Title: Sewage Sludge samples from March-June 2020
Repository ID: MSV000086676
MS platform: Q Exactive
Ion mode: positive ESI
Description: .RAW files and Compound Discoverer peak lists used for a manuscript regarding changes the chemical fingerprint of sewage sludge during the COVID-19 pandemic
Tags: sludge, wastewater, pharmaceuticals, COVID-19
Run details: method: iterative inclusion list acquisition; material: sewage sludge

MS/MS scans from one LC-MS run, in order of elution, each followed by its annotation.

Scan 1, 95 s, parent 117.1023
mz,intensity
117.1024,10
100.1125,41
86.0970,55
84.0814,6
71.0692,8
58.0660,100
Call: Ion formula C5H13N2O+; adduct and structure open.
Annotated peaks: m/z 117.1024 C5H13N2O+ (precursor); m/z 58.0660 C3H8N+ (loss of C2H5NO)

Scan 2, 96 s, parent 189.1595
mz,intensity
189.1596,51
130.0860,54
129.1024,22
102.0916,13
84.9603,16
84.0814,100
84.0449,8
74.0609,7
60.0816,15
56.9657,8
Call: Ion formula C9H21N2O2+; adduct and structure open.
Annotated peaks: m/z 189.1596 C9H21N2O2+ (precursor); m/z 130.0860 C6H12NO2+ (loss of C3H9N); m/z 129.1024 C6H13N2O+ (loss of C3H8O); m/z 102.0916 C5H12NO+ (loss of C4H9NO); m/z 84.0814 C5H10N+ (loss of C4H11NO2); m/z 84.0449 C4H6NO+ (loss of C5H15NO); m/z 74.0609 C3H8NO+ (loss of C6H13NO); m/z 60.0816 C3H10N+ (loss of C6H11NO2)

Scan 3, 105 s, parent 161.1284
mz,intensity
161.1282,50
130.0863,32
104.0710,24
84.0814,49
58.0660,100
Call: Ion formula C7H17N2O2+; adduct and structure open.
Annotated peaks: m/z 161.1282 C7H17N2O2+ (precursor); m/z 130.0863 C6H12NO2+ (loss of CH5N); m/z 104.0710 C4H10NO2+ (loss of C3H7N); m/z 84.0814 C5H10N+ (loss of C2H7NO2); m/z 58.0660 C3H8N+ (loss of C4H9NO2)

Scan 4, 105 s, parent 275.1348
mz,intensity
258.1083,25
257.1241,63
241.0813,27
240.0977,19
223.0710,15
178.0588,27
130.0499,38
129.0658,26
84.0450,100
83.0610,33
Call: Ion C10H19N4O5+, likely [M+H]+ of C10H18N4O5; structure open. Likely class: Carboxylic acids and derivatives.
Structure candidates for C10H18N4O5 [M+H]+, most likely first: H-Gln-Gln-OH, NC(=O)CCC(N)C(=O)NC(CCC(N)=O)C(=O)O (17%); Glutaminyl-Gamma-glutamate, NC(=O)CCC(N)C(=O)NC(=O)CCC(N)C(=O)O (3%); none of these (80%)
Annotated peaks: m/z 258.1083 C10H16N3O5+ (loss of NH3); m/z 240.0977 C10H14N3O4+ (loss of H2O + NH3); m/z 130.0499 C5H8NO3+ (loss of C5H11N3O2); m/z 129.0658 C5H9N2O2+ (loss of C5H10N2O3); m/z 84.0450 C4H6NO+ (loss of C6H13N3O4); m/z 83.0610 C4H7N2+ (loss of C6H12N2O5)

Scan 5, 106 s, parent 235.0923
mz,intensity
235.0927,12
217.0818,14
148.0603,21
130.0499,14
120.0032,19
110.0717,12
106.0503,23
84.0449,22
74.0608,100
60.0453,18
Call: Ion C8H15N2O6+, likely [M+H]+ of C8H14N2O6; structure open.
Structure candidates for C8H14N2O6 [M+H]+, most likely first: Thr-Asp, CC(O)C(N)C(=O)NC(CC(=O)O)C(=O)O (17%); none of these (83%)
Annotated peaks: m/z 235.0927 C8H15N2O6+ (precursor); m/z 217.0818 C8H13N2O5+ (loss of H2O); m/z 148.0603 C5H10NO4+ (loss of C3H5NO2); m/z 130.0499 C5H8NO3+ (loss of C3H7NO3); m/z 106.0503 C3H8NO3+ (loss of C5H7NO3); m/z 84.0449 C4H6NO+ (loss of C4H9NO5); m/z 74.0608 C3H8NO+ (loss of C5H7NO5); m/z 60.0453 C2H6NO+ (loss of C6H9NO5)

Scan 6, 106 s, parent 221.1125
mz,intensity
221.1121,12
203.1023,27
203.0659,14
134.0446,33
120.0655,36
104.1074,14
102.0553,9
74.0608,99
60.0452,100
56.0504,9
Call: Ion C8H17N2O5+, likely [M+H]+ of C8H16N2O5; structure open.
Structure candidates for C8H16N2O5 [M+H]+, most likely first: threonyl-threonine, CC(O)C(N)C(=O)NC(C(=O)O)C(C)O (31%); none of these (69%)
Annotated peaks: m/z 221.1121 C8H17N2O5+ (precursor); m/z 203.1023 C8H15N2O4+ (loss of H2O); m/z 134.0446 C4H8NO4+ (loss of C4H9NO); m/z 120.0655 C4H10NO3+ (loss of C4H7NO2); m/z 104.1074 C5H14NO+ (loss of C3H3NO4); m/z 102.0553 C4H8NO2+ (loss of C4H9NO3); m/z 74.0608 C3H8NO+ (loss of C5H9NO4); m/z 60.0452 C2H6NO+ (loss of C6H11NO4); m/z 56.0504 C3H6N+ (loss of C5H11NO5)

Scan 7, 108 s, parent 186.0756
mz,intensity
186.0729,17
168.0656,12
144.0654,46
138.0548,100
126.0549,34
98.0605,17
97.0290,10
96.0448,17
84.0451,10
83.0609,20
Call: Ion formula C8H12NO4+; adduct and structure open. Likely class: Organooxygen compounds.
Structure candidates, most likely first: N-acetylglucosamine, CC(=O)NC1C(O)OC(CO)C(O)C1O as [M+H-2H2O]+ (30%); N-Acetyl-D-Mannosamine, CC(=O)NC(C=O)C(O)C(O)C(O)CO as [M+H-2H2O]+ (13%); CC(=O)NC1C2OCC(O2)C(O)C1O as [M+H-H2O]+ (9%); 2-Acetamidoglucal, CC(=O)NC1=COC(CO)C(O)C1O as [M+H-H2O]+ (8%); CC(=O)NC1=CC(O)C(CO)OC1O as [M+H-H2O]+ (6%); none of these (34%)
Annotated peaks: m/z 168.0656 C8H10NO3+ (loss of H2O); m/z 144.0654 C6H10NO3+ (loss of C2H2O); m/z 138.0548 C7H8NO2+ (loss of CH4O2); m/z 126.0549 C6H8NO2+ (loss of C2H4O2); m/z 98.0605 C5H8NO+ (loss of C3H4O3); m/z 97.0290 C5H5O2+ (loss of C3H7NO2); m/z 96.0448 C5H6NO+ (loss of C3H6O3); m/z 84.0451 C4H6NO+ (loss of C4H6O3)

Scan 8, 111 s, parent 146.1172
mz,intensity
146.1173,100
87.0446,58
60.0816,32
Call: Ion formula C7H16NO2+; adduct and structure open.
Annotated peaks: m/z 146.1173 C7H16NO2+ (precursor); m/z 87.0446 C4H7O2+ (loss of C3H9N); m/z 60.0816 C3H10N+ (loss of C4H6O2)

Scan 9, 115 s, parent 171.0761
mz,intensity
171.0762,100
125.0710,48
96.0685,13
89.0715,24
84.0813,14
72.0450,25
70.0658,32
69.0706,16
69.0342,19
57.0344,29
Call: Ion formula C7H11N2O3+; adduct and structure open.
Annotated peaks: m/z 171.0762 C7H11N2O3+ (precursor); m/z 125.0710 C6H9N2O+ (loss of CH2O2); m/z 89.0715 C3H9N2O+ (loss of C4H2O2); m/z 84.0813 C5H10N+ (loss of C2HNO3); m/z 72.0450 C3H6NO+ (loss of C4H5NO2); m/z 70.0658 C4H8N+ (loss of C3H3NO3); m/z 69.0706 C5H9+ (loss of C2H2N2O3); m/z 69.0342 C4H5O+ (loss of C3H6N2O2); m/z 57.0344 C3H5O+ (loss of C4H6N2O2)

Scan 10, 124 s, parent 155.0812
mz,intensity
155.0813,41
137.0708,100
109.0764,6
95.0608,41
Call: Ion C7H11N2O2+, likely [M+H]+ of C7H10N2O2; structure open.
Annotated peaks: m/z 155.0813 C7H11N2O2+ (precursor); m/z 137.0708 C7H9N2O+ (loss of H2O); m/z 109.0764 C6H9N2+ (loss of CH2O2); m/z 95.0608 C5H7N2+ (loss of C2H4O2)

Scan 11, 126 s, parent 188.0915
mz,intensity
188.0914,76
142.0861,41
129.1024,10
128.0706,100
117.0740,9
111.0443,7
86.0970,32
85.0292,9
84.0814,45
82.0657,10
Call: Ion formula C8H14NO4+; adduct and structure open.
Annotated peaks: m/z 188.0914 C8H14NO4+ (precursor); m/z 142.0861 C7H12NO2+ (loss of CH2O2); m/z 128.0706 C6H10NO2+ (loss of C2H4O2); m/z 111.0443 C6H7O2+ (loss of C2H7NO2); m/z 86.0970 C5H12N+ (loss of C3H2O4); m/z 85.0292 C4H5O2+ (loss of C4H9NO2); m/z 84.0814 C5H10N+ (loss of C3H4O4); m/z 82.0657 C5H8N+ (loss of C3H6O4)

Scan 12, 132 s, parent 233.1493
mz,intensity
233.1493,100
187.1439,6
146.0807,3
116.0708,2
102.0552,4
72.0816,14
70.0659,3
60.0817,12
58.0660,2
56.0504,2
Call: Ion formula C10H21N2O4+; adduct and structure open.
Annotated peaks: m/z 233.1493 C10H21N2O4+ (precursor); m/z 187.1439 C9H19N2O2+ (loss of CH2O2); m/z 146.0807 C6H12NO3+ (loss of C4H9NO); m/z 116.0708 C5H10NO2+ (loss of C5H11NO2); m/z 102.0552 C4H8NO2+ (loss of C6H13NO2); m/z 72.0816 C4H10N+ (loss of C6H11NO4); m/z 70.0659 C4H8N+ (loss of C6H13NO4); m/z 60.0817 C3H10N+ (loss of C7H11NO4); m/z 58.0660 C3H8N+ (loss of C7H13NO4); m/z 56.0504 C3H6N+ (loss of C7H15NO4)

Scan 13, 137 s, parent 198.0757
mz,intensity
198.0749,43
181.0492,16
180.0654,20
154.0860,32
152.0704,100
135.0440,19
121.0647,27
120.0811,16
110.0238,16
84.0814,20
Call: Ion formula C9H12NO4+; adduct and structure open.
Annotated peaks: m/z 198.0749 C9H12NO4+ (precursor); m/z 181.0492 C9H9O4+ (loss of NH3); m/z 180.0654 C9H10NO3+ (loss of H2O); m/z 154.0860 C8H12NO2+ (loss of CO2); m/z 152.0704 C8H10NO2+ (loss of CH2O2); m/z 135.0440 C8H7O2+ (loss of CH5NO2); m/z 121.0647 C8H9O+ (loss of CH3NO3); m/z 120.0811 C8H10N+ (loss of CH2O4); m/z 110.0238 C5H4NO2+ (loss of C4H8O2); m/z 84.0814 C5H10N+ (loss of C4H2O4)

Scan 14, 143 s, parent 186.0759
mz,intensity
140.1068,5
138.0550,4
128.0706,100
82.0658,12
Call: Ion formula C8H12NO4+; adduct and structure open.
Annotated peaks: m/z 138.0550 C7H8NO2+ (loss of CH4O2); m/z 128.0706 C6H10NO2+ (loss of C2H2O2); m/z 82.0658 C5H8N+ (loss of C3H4O4)

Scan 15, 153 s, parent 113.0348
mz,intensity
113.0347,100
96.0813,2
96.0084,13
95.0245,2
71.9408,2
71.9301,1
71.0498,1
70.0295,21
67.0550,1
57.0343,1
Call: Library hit: Uracil; C4H4N2O2; [M+H]+; c1(=O)[nH]ccc(=O)[nH]1.
Annotated peaks: m/z 113.0347 C4H5N2O2+ (precursor); m/z 96.0084 C4H2NO2+ (loss of NH3); m/z 95.0245 C4H3N2O+ (loss of H2O); m/z 70.0295 C3H4NO+ (loss of HNCO)

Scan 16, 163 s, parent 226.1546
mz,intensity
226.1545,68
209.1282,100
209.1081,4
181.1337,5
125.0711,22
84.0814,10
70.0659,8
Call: Ion C11H20N3O2+, likely [M+H]+ of C11H19N3O2; structure open. Likely class: Carboxylic acids and derivatives.
Structure candidates for C11H19N3O2 [M+H]+, most likely first: NCCCCC1NC(=O)C2CCCN2C1=O (40%); none of these (60%)
Annotated peaks: m/z 226.1545 C11H20N3O2+ (precursor); m/z 209.1282 C11H17N2O2+ (loss of NH3); m/z 181.1337 C10H17N2O+ (loss of CH3NO); m/z 125.0711 C6H9N2O+ (loss of C5H11NO); m/z 84.0814 C5H10N+ (loss of C6H10N2O2); m/z 70.0659 C4H8N+ (loss of C7H12N2O2)

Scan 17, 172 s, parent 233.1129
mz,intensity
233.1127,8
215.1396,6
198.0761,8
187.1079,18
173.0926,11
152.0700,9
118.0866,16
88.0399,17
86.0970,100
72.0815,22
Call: Ion C9H17N2O5+, likely [M+H]+ of C9H16N2O5; structure open.
Structure candidates for C9H16N2O5 [M+H]+, most likely first: Aspartyl-Valine, CC(C)C(NC(=O)C(N)CC(=O)O)C(=O)O (18%); none of these (82%)
Annotated peaks: m/z 233.1127 C9H17N2O5+ (precursor); m/z 198.0761 C9H12NO4+ (loss of H2O + NH3); m/z 187.1079 C8H15N2O3+ (loss of CH2O2); m/z 173.0926 C7H13N2O3+ (loss of C2H4O2); m/z 118.0866 C5H12NO2+ (loss of C4H5NO3); m/z 88.0399 C3H6NO2+ (loss of C6H11NO3); m/z 86.0970 C5H12N+ (loss of C4H5NO5); m/z 72.0815 C4H10N+ (loss of C5H7NO5)

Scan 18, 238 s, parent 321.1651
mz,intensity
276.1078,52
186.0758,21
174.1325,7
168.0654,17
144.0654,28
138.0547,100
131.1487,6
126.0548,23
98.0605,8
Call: Ion formula C13H25N2O7+; adduct and structure open.
Annotated peaks: m/z 276.1078 C11H18NO7+ (loss of C2H7N); m/z 186.0758 C8H12NO4+ (loss of C5H13NO3); m/z 168.0654 C8H10NO3+ (loss of C5H15NO4); m/z 144.0654 C6H10NO3+ (loss of C7H15NO4); m/z 138.0547 C7H8NO2+ (loss of C6H17NO5); m/z 126.0548 C6H8NO2+ (loss of C7H17NO5); m/z 98.0605 C5H8NO+

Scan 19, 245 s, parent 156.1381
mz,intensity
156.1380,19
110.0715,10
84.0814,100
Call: Ion C9H18NO+, likely [M+H]+ of C9H17NO; structure open.
Annotated peaks: m/z 156.1380 C9H18NO+ (precursor); m/z 84.0814 C5H10N+ (loss of C4H8O)

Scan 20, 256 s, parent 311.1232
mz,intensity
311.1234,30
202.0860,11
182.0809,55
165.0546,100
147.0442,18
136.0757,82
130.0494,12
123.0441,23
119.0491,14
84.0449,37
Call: Neutral formula C14H18N2O6 ([M+H]+); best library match Glutamyltyrosine, SMILES NC(CCC(O)=NC(Cc1ccc(O)cc1)C(=O)O)C(=O)O.
Annotated peaks: m/z 311.1234 C14H19N2O6+ (precursor); m/z 202.0860 C12H12NO2+ (loss of C2H7NO4); m/z 182.0809 C9H12NO3+ (loss of C5H7NO3); m/z 165.0546 C9H9O3+ (loss of C5H10N2O3); m/z 147.0442 C9H7O2+ (loss of C5H12N2O4); m/z 136.0757 C8H10NO+ tyrosine immonium; m/z 130.0494 C5H8NO3+ (loss of C9H11NO3); m/z 123.0441 C7H7O2+ (loss of C7H12N2O4); m/z 119.0491 C8H7O+ (loss of C6H12N2O5); m/z 84.0449 C4H6NO+

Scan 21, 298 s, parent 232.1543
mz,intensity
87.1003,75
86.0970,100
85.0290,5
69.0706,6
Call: Ion formula C11H22NO4+; adduct and structure open.
Annotated peaks: m/z 86.0970 C5H12N+ (loss of C6H10O4); m/z 85.0290 C4H5O2+ (loss of C7H17NO2); m/z 69.0706 C5H9+ (loss of C6H13NO4)

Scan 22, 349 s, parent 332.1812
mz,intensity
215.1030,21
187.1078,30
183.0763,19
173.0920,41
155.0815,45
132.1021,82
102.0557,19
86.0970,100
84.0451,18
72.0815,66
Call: Ion C14H26N3O6+, likely [M+H]+ of C14H25N3O6; structure open.
Annotated peaks: m/z 215.1030 C9H15N2O4+ (loss of C5H11NO2); m/z 187.1078 C8H15N2O3+ (loss of C6H11NO3); m/z 183.0763 C8H11N2O3+ (loss of C6H15NO3); m/z 173.0920 C7H13N2O3+ (loss of C7H13NO3); m/z 155.0815 C7H11N2O2+ (loss of C7H15NO4); m/z 132.1021 C6H14NO2+; m/z 102.0557 C4H8NO2+; m/z 86.0970 C5H12N+; m/z 84.0451 C4H6NO+; m/z 72.0815 C4H10N+

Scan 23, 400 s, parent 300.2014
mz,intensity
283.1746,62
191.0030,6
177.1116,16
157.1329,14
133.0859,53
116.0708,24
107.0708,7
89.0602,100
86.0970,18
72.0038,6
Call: Ion formula C12H30NO7+; adduct and structure open.
Annotated peaks: m/z 133.0859 C6H13O3+ (loss of C6H17NO4); m/z 107.0708 C4H11O3+ (loss of C8H19NO4); m/z 89.0602 C4H9O2+

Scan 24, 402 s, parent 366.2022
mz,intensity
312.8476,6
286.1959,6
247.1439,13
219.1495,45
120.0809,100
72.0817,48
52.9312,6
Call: Ion C18H28N3O5+, likely [M+H]+ of C18H27N3O5; structure open. Likely class: Polypeptides.
Structure candidates for C18H27N3O5 [M+H]+, most likely first: Phe-Val-Thr, CC(C)C(NC(=O)C(N)Cc1ccccc1)C(=O)NC(C(=O)O)C(C)O (21%); Val-Phe-Thr, CC(C)C(N)C(=O)NC(Cc1ccccc1)C(=O)NC(C(=O)O)C(C)O (6%); none of these (73%)
Annotated peaks: m/z 247.1439 C14H19N2O2+ (loss of C4H9NO3); m/z 219.1495 C13H19N2O+ (loss of C5H9NO4); m/z 120.0809 C8H10N+; m/z 72.0817 C4H10N+

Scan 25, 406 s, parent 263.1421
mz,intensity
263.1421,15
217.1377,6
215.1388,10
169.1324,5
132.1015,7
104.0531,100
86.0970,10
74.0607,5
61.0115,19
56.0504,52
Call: Ion C11H23N2O3S+, likely [M+H]+ of C11H22N2O3S; structure open.
Structure candidates for C11H22N2O3S [M+H]+, most likely first: methionylisoleucine, CCC(C)C(NC(=O)C(N)CCSC)C(=O)O (42%); Met-Leu, CSCCC(N)C(=O)NC(CC(C)C)C(=O)O (17%); none of these (41%)
Annotated peaks: m/z 263.1421 C11H23N2O3S+ (precursor); m/z 217.1377 C10H21N2OS+ (loss of CH2O2); m/z 215.1388 C10H19N2O3+ (loss of CH4S); m/z 132.1015 C6H14NO2+ (loss of C5H9NOS); m/z 104.0531 C4H10NS+ (loss of C7H13NO3); m/z 86.0970 C5H12N+ (loss of C6H11NO3S); m/z 74.0607 C3H8NO+ (loss of C8H15NO2S); m/z 61.0115 C2H5S+; m/z 56.0504 C3H6N+

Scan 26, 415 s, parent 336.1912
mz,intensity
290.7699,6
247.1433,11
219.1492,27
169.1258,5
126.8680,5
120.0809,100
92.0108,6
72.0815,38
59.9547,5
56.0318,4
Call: Ion C17H26N3O4+, likely [M+H]+ of C17H25N3O4; structure open.
Structure candidates for C17H25N3O4 [M+H]+, most likely first: Phe-Val-Ala, CC(NC(=O)C(NC(=O)C(N)Cc1ccccc1)C(C)C)C(=O)O (12%); Val-Phe-Ala, CC(NC(=O)C(Cc1ccccc1)NC(=O)C(N)C(C)C)C(=O)O (8%); none of these (80%)
Annotated peaks: m/z 219.1492 C13H19N2O+ (loss of C4H7NO3); m/z 120.0809 C8H10N+; m/z 72.0815 C4H10N+

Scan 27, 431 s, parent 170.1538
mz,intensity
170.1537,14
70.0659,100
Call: Ion C10H20NO+, likely [M+H]+ of C10H19NO; structure open.
Annotated peaks: m/z 170.1537 C10H20NO+ (precursor); m/z 70.0659 C4H8N+ (loss of C6H12O)

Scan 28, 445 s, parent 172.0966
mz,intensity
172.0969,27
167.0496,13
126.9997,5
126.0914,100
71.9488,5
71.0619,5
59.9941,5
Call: Ion C8H14NO3+, likely [M+H]+ of C8H13NO3; structure open.
Structure candidates for C8H13NO3 [M+H]+, most likely first: Levetiracetam acid, CCC(C(=O)O)N1CCCC1=O (21%); none of these (79%)
Annotated peaks: m/z 172.0969 C8H14NO3+ (precursor); m/z 126.0914 C7H12NO+ (loss of CH2O2)

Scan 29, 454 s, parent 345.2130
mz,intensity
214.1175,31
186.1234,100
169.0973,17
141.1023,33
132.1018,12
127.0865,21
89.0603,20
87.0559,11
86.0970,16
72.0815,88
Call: Ion C15H29N4O5+, likely [M+H]+ of C15H28N4O5; structure open.
Structure candidates for C15H28N4O5 [M+H]+, most likely first: Asn-Val-Ile, CCC(C)C(NC(=O)C(NC(=O)C(N)CC(N)=O)C(C)C)C(=O)O (11%); Asn-Val-Leu, CC(C)CC(NC(=O)C(NC(=O)C(N)CC(N)=O)C(C)C)C(=O)O (5%); none of these (84%)
Annotated peaks: m/z 186.1234 C8H16N3O2+ (loss of C7H13NO3); m/z 169.0973 C8H13N2O2+ (loss of C7H16N2O3); m/z 141.1023 C7H13N2O+; m/z 132.1018 C6H14NO2+; m/z 127.0865 C6H11N2O+; m/z 89.0603 C4H9O2+; m/z 87.0559 C3H7N2O+; m/z 86.0970 C5H12N+; m/z 72.0815 C4H10N+

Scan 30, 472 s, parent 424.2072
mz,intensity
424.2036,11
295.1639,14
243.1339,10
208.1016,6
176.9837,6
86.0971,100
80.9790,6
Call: Ion C20H30N3O7+, likely [M+H]+ of C20H29N3O7; structure open.
Annotated peaks: m/z 243.1339 C11H19N2O4+ (loss of C9H11NO3); m/z 86.0971 C5H12N+

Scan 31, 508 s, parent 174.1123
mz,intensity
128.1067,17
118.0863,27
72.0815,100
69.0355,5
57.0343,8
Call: Ion C8H16NO3+, likely [M+H]+ of C8H15NO3; structure open.
Annotated peaks: m/z 128.1067 C7H14NO+ (loss of CH2O2); m/z 118.0863 C5H12NO2+ (loss of C3H4O); m/z 72.0815 C4H10N+ (loss of C4H6O3); m/z 57.0343 C3H5O+ (loss of C5H11NO2)

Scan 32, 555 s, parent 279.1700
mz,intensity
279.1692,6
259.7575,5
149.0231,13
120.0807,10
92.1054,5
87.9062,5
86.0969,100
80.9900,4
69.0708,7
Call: Ion C15H23N2O3+, likely [M+H]+ of C15H22N2O3; structure open.
Structure candidates for C15H22N2O3 [M+H]+, most likely first: H-Ile-Phe, CCC(C)C(N)C(=O)NC(Cc1ccccc1)C(=O)O (17%); H-Leu-Phe-OH, CC(C)CC(N)C(=O)NC(Cc1ccccc1)C(=O)O (6%); none of these (77%)
Annotated peaks: m/z 279.1692 C15H23N2O3+ (precursor); m/z 149.0231 C8H5O3+ (loss of C7H18N2); m/z 120.0807 C8H10N+ (loss of C7H13NO3); m/z 86.0969 C5H12N+ (loss of C10H11NO3); m/z 69.0708 C5H9+

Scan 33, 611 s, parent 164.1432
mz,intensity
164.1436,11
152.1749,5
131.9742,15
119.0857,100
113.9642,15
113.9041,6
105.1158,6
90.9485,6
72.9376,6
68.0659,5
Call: Ion formula C11H18N+; adduct and structure open.
Annotated peaks: m/z 164.1436 C11H18N+ (precursor); m/z 119.0857 C9H11+ (loss of C2H7N)

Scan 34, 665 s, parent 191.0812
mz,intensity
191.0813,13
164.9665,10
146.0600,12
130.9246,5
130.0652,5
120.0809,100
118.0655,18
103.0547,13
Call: Ion formula C10H11N2O2+; adduct and structure open.
Annotated peaks: m/z 191.0813 C10H11N2O2+ (precursor); m/z 146.0600 C9H8NO+ (loss of CH3NO); m/z 130.0652 C9H8N+ (loss of CH3NO2); m/z 120.0809 C8H10N+ (loss of C2HNO2); m/z 118.0655 C8H8N+ (loss of C2H3NO2); m/z 103.0547 C8H7+ (loss of C2H4N2O2)

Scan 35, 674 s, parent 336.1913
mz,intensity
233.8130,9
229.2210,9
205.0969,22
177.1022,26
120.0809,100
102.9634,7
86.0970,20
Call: Ion C17H26N3O4+, likely [M+H]+ of C17H25N3O4; structure open.
Structure candidates for C17H25N3O4 [M+H]+, most likely first: Gly-Phe-Leu, CC(C)CC(NC(=O)C(Cc1ccccc1)NC(=O)CN)C(=O)O (20%); Gly-Phe-Ile, CCC(C)C(NC(=O)C(Cc1ccccc1)NC(=O)CN)C(=O)O (6%); Phe-Gly-Leu, CC(C)CC(NC(=O)CNC(=O)C(N)Cc1ccccc1)C(=O)O (3%); none of these (71%)
Annotated peaks: m/z 205.0969 C11H13N2O2+ (loss of C6H13NO2); m/z 177.1022 C10H13N2O+ (loss of C7H13NO3); m/z 120.0809 C8H10N+; m/z 86.0970 C5H12N+

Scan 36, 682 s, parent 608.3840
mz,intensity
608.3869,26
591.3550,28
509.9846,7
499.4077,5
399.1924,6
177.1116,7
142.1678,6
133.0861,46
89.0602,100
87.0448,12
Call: HO-PEG13-OH, OCCOCCOCCOCCOCCOCCOCCOCCOCCOCCOCCOCCOCCO; C26H54O14, [M+NH4]+. No standard was run.
Structure candidates for C26H54O14 [M+NH4]+, most likely first: HO-PEG13-OH, OCCOCCOCCOCCOCCOCCOCCOCCOCCOCCOCCOCCOCCO (93%); none of these (7%)
Annotated peaks: m/z 608.3869 C26H58NO14+ (precursor); m/z 133.0861 C6H13O3+; m/z 89.0602 C4H9O2+; m/z 87.0448 C4H7O2+

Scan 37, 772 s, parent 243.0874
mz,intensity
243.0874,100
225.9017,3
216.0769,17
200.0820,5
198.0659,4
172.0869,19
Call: lumichrome, Cc1cc2nc3[nH]c(=O)[nH]c(=O)c3nc2cc1C; C12H10N4O2, [M+H]+. No standard was run.
Structure candidates for C12H10N4O2 [M+H]+, most likely first: lumichrome, Cc1cc2nc3[nH]c(=O)[nH]c(=O)c3nc2cc1C (94%); none of these (6%)
Annotated peaks: m/z 243.0874 C12H11N4O2+ (precursor); m/z 216.0769 C11H10N3O2+ (loss of HCN); m/z 200.0820 C11H10N3O+ (loss of HNCO); m/z 198.0659 C11H8N3O+ (loss of CH3NO); m/z 172.0869 C10H10N3+ (loss of C2HNO2)

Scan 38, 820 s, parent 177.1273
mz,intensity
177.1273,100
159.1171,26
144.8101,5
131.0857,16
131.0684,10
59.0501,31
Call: Ion formula C12H17O+; adduct and structure open.
Annotated peaks: m/z 177.1273 C12H17O+ (precursor); m/z 159.1171 C12H15+ (loss of H2O); m/z 131.0857 C10H11+ (loss of C2H6O); m/z 59.0501 C3H7O+ (loss of C9H10)
